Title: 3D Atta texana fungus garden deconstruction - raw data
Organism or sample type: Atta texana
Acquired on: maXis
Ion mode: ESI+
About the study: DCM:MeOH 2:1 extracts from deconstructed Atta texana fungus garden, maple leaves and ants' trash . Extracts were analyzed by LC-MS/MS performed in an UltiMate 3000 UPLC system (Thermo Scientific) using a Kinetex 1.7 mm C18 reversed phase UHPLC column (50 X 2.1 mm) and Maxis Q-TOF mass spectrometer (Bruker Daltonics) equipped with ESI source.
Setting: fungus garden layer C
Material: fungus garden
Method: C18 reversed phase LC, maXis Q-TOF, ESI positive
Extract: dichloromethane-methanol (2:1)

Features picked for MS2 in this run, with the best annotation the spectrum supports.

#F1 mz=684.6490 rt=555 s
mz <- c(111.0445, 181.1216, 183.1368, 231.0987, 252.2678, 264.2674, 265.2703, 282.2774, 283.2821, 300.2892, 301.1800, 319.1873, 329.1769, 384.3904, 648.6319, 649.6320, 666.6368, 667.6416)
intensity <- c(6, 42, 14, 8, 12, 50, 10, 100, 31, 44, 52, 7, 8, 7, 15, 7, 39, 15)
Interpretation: Composition C42H86NO5+; not identified further.
Assigned peaks: 666.6368 C42H84NO4+ (H2O lost); 300.2892 C18H38NO2+; 282.2774 C18H36NO+; 264.2674 C18H34N+; 252.2678 C17H34N+; 183.1368 C11H19O2+; 181.1216 C11H17O2+; 111.0445 C6H7O2+

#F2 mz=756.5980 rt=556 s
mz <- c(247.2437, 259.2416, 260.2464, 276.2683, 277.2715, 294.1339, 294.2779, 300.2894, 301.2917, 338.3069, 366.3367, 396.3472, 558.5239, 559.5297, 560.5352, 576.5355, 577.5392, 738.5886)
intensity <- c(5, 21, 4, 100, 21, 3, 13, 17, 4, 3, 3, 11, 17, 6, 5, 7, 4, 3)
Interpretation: C43H82NO9+; most likely C43H81NO9 as [M+H]+. No structure assigned. Class: Sphingolipids.
Assigned peaks: 576.5355 C37H70NO3+; 558.5239 C37H68NO2+; 396.3472 C24H46NO3+; 300.2894 C18H38NO2+; 294.2779 C19H36NO+; 276.2683 C19H34N+; 259.2416 C19H31+

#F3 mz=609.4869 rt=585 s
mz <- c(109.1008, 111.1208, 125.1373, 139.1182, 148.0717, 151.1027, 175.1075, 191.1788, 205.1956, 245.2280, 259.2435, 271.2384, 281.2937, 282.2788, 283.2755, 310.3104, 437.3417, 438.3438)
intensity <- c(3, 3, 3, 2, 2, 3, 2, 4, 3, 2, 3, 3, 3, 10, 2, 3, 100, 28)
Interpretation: Composition C40H65O4+; not identified further.
Assigned peaks: 437.3417 C30H45O2+; 191.1788 C14H23+

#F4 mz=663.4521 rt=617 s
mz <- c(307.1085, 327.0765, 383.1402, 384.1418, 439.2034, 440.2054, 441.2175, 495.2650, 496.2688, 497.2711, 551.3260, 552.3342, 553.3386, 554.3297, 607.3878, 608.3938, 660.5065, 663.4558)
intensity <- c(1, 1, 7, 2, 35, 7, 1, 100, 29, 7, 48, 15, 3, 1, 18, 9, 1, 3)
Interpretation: Level 2: Tris(2,4-di-tert-butylphenyl)phosphate | C42H63O4P | [M+H]+ | CC(C)(C)c1ccc(OP(=O)(Oc2ccc(C(C)(C)C)cc2C(C)(C)C)Oc2ccc(C(C)(C)C)cc2C(C)(C)C)c(C(C)(C)C)c1. Class: Organic phosphoric acids and derivatives.
Assigned peaks: 663.4558 precursor; 607.3878 C38H56O4P+ (C4H8 lost); 552.3342 C34H49O4P+•; 551.3260 C34H48O4P+; 495.2650 C30H40O4P+; 439.2034 C26H32O4P+; 383.1402 C22H24O4P+; 327.0765 C18H16O4P+

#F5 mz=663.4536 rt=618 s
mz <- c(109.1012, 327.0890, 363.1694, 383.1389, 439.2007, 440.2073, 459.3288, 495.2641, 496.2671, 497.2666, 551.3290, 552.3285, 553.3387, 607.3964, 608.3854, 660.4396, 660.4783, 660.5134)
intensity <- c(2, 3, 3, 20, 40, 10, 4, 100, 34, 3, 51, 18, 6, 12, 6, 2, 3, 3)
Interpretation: [M+H]+, C42H63O4P, CC(C)(C)c1ccc(OP(=O)(Oc2ccc(C(C)(C)C)cc2C(C)(C)C)Oc2ccc(C(C)(C)C)cc2C(C)(C)C)c(C(C)(C)C)c1, Tris(2,4-di-tert-butylphenyl)phosphate [level 2]. Belongs to Organic phosphoric acids and derivatives.
Assigned peaks: 551.3290 C34H48O4P+; 495.2641 C30H40O4P+; 439.2007 C26H32O4P+; 383.1389 C22H24O4P+

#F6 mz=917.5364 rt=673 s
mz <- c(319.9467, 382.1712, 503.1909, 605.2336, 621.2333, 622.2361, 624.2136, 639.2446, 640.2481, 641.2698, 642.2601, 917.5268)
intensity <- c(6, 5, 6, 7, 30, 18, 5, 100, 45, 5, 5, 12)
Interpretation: Unassigned.

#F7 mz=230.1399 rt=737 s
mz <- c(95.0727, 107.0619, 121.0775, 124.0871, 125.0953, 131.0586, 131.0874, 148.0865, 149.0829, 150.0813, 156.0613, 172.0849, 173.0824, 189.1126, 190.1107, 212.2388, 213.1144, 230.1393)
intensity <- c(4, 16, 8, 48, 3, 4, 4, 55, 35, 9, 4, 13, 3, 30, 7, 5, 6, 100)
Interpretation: Composition C12H16N5+; not identified further. Class: Diazines.
Assigned peaks: 230.1393 precursor; 213.1144 C12H13N4+ (NH3 lost); 189.1126 C10H13N4+ (C2H3N lost); 173.0824 C9H9N4+ (C3H7N lost); 149.0829 C7H9N4+ (C5H7N lost); 148.0865 C8H10N3+ (C4H6N2 lost); 124.0871 C6H10N3+
